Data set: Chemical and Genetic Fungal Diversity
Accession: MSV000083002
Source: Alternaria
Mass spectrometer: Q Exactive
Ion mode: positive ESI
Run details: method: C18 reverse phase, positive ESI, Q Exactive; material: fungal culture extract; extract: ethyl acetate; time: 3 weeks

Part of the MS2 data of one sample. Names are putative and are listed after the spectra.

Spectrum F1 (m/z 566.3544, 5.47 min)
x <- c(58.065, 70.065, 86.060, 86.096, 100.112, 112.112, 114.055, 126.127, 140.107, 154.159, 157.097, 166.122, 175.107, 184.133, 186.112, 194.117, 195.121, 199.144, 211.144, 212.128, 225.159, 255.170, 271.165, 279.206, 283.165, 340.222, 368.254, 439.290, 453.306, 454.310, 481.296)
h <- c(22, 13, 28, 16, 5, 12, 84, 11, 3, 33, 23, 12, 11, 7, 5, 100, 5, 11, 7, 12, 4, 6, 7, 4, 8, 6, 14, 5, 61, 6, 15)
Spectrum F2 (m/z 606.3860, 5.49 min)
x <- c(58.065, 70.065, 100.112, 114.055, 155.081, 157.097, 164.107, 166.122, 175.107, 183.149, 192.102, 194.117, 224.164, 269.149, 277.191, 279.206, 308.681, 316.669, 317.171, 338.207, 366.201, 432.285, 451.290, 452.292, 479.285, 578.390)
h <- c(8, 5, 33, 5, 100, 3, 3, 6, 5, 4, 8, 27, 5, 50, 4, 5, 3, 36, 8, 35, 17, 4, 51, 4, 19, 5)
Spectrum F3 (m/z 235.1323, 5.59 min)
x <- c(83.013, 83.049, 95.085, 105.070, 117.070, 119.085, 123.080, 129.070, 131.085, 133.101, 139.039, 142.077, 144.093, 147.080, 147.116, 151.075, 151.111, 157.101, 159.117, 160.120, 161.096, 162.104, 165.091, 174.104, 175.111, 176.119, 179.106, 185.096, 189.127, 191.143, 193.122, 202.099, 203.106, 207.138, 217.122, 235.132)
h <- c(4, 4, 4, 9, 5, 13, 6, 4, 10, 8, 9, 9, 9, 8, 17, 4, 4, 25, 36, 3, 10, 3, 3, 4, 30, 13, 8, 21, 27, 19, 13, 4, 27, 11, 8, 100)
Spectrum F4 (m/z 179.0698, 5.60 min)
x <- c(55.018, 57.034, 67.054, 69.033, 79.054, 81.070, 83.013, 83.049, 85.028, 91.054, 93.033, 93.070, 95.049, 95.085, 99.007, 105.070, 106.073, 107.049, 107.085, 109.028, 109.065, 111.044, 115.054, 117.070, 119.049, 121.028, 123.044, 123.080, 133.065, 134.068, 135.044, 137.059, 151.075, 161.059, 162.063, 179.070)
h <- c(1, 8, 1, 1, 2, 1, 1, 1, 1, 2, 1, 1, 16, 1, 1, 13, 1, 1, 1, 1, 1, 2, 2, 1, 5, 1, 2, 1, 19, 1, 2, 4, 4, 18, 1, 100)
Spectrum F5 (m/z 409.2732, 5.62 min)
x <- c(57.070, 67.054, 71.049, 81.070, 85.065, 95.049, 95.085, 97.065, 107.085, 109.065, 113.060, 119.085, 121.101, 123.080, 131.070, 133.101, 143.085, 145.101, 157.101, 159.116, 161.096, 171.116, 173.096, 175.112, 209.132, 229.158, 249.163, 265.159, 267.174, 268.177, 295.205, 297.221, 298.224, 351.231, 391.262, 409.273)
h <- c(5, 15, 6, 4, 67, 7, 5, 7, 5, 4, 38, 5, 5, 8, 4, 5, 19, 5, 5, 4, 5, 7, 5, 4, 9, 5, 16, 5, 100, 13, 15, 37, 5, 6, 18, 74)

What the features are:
F1 (566.3544): C28H48N5O7+; most likely C28H47N5O7 as [M+H]+. No structure assigned. Class: Peptidomimetics.
Possible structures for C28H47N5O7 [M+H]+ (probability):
6% CCC1NC(=O)C2CCCN2C(=O)C(CC(C)C)OC(=O)CCNC(=O)C(C)N(C)C(=O)C(C(C)C)N(C)C1=O
5% CCC(C)C1NC(=O)C2CCCN2C(=O)C(CC(C)C)OC(=O)CCNC(=O)C(C)N(C)C(=O)C(C)N(C)C1=O (in silico)
89% something else
F2 (606.3860): C31H52N5O7+; most likely C31H51N5O7 as [M+H]+. No structure assigned.
F3 (235.1323): The ion is C14H19O3+.
F4 (179.0698): C10H11O3+; most likely C10H10O3 as [M+H]+. No structure assigned.
F5 (409.2732): Fragment formulas: 267.174 C19H23O+, 113.060 C6H9O2+, 85.065 C5H9O+. Best ion formula, uncertain: C27H37O3+.
